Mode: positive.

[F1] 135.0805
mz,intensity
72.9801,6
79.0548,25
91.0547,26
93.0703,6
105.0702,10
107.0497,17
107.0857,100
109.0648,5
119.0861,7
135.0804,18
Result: The ion is C9H11O+. Class: Benzene and substituted derivatives. Confidence 1.00. Eluted at 6.0 min.
Peaks:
- 79.0548 = C6H7+
- 91.0547 = C7H7+
- 93.0703 = C7H9+
- 105.0702 = C8H9+
- 107.0497 = C7H7O+
- 107.0857 = C8H11+
- 109.0648 = C7H9O+
- 135.0804 = C9H11O+ (precursor)

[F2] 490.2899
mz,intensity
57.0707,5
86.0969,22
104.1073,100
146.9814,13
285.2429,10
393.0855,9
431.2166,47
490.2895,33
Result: C22H46NO7P, seen as [M+Na]+: LPC 14:0. (lysophosphatidylcholine). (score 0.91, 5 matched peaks). Eluted at 6.0 min.
Peaks:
- 86.0969 = C5H12N+
- 104.1073 = C5H14NO+
- 146.9814 = C2H5NaO4P+
- 285.2429 = C17H33O3+
- 431.2166 = C19H37NaO7P+
- 490.2895 = C22H46NNaO7P+ (precursor)

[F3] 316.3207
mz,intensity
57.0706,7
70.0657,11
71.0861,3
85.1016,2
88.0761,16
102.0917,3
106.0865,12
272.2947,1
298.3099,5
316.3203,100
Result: The ion is C19H42NO2+. Confidence 1.00. Eluted at 6.0 min.
Peaks:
- 57.0706 = C4H9+
- 71.0861 = C5H11+
- 85.1016 = C6H13+
- 298.3099 = C19H40NO+
- 316.3203 = C19H42NO2+ (precursor)

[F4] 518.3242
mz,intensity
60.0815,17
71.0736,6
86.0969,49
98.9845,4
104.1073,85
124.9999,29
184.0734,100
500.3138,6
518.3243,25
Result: LPC 18:3, C26H48NO7P, [M+H]+; lysophosphatidylcholine by its class-specific fragments. Eluted at 6.1 min.
Peaks:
- 60.0815 = C3H10N+
- 86.0969 = C5H12N+
- 98.9845 = H4O4P+
- 104.1073 = C5H14NO+
- 124.9999 = C2H6O4P+
- 184.0734 = C5H15NO4P+
- 500.3138 = C26H47NO6P+
- 518.3243 = C26H49NO7P+ (precursor)

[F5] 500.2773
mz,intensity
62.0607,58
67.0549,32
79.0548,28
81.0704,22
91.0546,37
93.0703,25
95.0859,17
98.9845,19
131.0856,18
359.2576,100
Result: lysophosphatidylethanolamine; LPE 20:5; C25H42NO7P; [M+H]+. Eluted at 6.1 min.
Peaks:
- 62.0607 = C2H8NO+
- 67.0549 = C5H7+
- 79.0548 = C6H7+
- 81.0704 = C6H9+
- 91.0546 = C7H7+
- 93.0703 = C7H9+
- 95.0859 = C7H11+
- 98.9845 = H4O4P+
- 131.0856 = C10H11+
- 359.2576 = C23H35O3+

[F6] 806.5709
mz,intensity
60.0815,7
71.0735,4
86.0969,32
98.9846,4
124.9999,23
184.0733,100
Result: Fragments are those of a phosphatidylcholine. Mass fits PC 38:6, C46H80NO8P, as [M+H]+. Eluted at 6.1 min.
Peaks:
- 60.0815 = C3H10N+
- 86.0969 = C5H12N+
- 124.9999 = C2H6O4P+
- 184.0733 = C5H15NO4P+

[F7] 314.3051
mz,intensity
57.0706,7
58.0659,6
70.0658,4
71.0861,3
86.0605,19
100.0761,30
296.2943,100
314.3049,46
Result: Ion C19H40NO2+, likely [M+H]+ of C19H39NO2; structure open. Confidence 0.87. Eluted at 6.2 min.
Peaks:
- 57.0706 = C4H9+
- 58.0659 = C3H8N+
- 70.0658 = C4H8N+
- 86.0605 = C4H8NO+
- 100.0761 = C5H10NO+
- 296.2943 = C19H38NO+
- 314.3049 = C19H40NO2+ (precursor)

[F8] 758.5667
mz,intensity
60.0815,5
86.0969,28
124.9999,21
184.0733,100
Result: Fragments are those of a phosphatidylcholine. Mass fits PC 34:2, C42H80NO8P, as [M+H]+. Eluted at 6.2 min.
Peaks:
- 60.0815 = C3H10N+
- 86.0969 = C5H12N+
- 124.9999 = C2H6O4P+
- 184.0733 = C5H15NO4P+

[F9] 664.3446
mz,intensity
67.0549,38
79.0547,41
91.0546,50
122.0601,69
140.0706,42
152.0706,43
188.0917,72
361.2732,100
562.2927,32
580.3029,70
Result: Ion C31H55NO12P+, likely [M+H]+ of C31H54NO12P; structure open. Confidence 0.92. Eluted at 6.2 min.
Candidates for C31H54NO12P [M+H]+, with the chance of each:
- 14% CCCCCC=CCC=CCC=CCC=CCCCC(=O)OC(CO)COP(=O)(O)OCCNCC1(O)OCC(O)C(O)C1O (in silico)
- 8% CCCCCC=CCC=CCC=CCC=CCCCC(=O)OCC(O)COP(=O)(O)OCCNCC1(O)OCC(O)C(O)C1O (in silico)
- 78% not listed
Peaks:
- 67.0549 = C5H7+
- 79.0547 = C6H7+
- 91.0546 = C7H7+
- 122.0601 = C7H8NO+
- 140.0706 = C7H10NO2+
- 152.0706 = C8H10NO2+
- 188.0917 = C8H14NO4+
- 361.2732 = C23H37O3+
- 562.2927 = C30H45NO7P+

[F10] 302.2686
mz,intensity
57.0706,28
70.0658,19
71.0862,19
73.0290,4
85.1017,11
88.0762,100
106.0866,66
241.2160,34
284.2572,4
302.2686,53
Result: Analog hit: Lauryl diethanolamide | CCCCCCCCCCCC(=O)N(CCO)CCO | [M+H]+ | delta +14.0157 | +CH2. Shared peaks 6, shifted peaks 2. So [M+H]+ of C17H35NO3. Suggests one more CH2 (methylated form or homolog). The link is tentative. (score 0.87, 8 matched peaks). Eluted at 6.2 min.
Peaks:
- 57.0706 = C4H9+
- 70.0658 = C4H8N+
- 71.0862 = C5H11+
- 73.0290 = C3H5O2+
- 85.1017 = C6H13+
- 88.0762 = C4H10NO+
- 106.0866 = C4H12NO2+
- 241.2160 = C15H29O2+
- 302.2686 = C17H36NO3+ (precursor)

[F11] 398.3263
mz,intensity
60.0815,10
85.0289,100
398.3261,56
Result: acylcarnitine; CAR 16:1; C23H43NO4; [M+H]+. The chain is known only by its carbons and double bonds. Eluted at 6.3 min.
Peaks:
- 60.0815 = C3H10N+
- 85.0289 = C4H5O2+
- 398.3261 = C23H44NO4+ (precursor)

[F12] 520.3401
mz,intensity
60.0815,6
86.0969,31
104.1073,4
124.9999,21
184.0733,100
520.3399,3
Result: Fragments are those of a lysophosphatidylcholine. Mass fits LPC 18:2, C26H50NO7P, as [M+H]+. Eluted at 6.3 min.
Peaks:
- 60.0815 = C3H10N+
- 86.0969 = C5H12N+
- 104.1073 = C5H14NO+
- 124.9999 = C2H6O4P+
- 184.0733 = C5H15NO4P+
- 520.3399 = C26H51NO7P+ (precursor)

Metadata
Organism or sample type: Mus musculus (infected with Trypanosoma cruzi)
Acquired on: Q Exactive
Sample metadata: method: polar C18, positive mode, Q Exactive; treatment: benznidazole; latitude and longitude as deposited: 35.19 N, 97.44 W; material: blood plasma; extract: methanol (100%); health: acute Chagas disease
Data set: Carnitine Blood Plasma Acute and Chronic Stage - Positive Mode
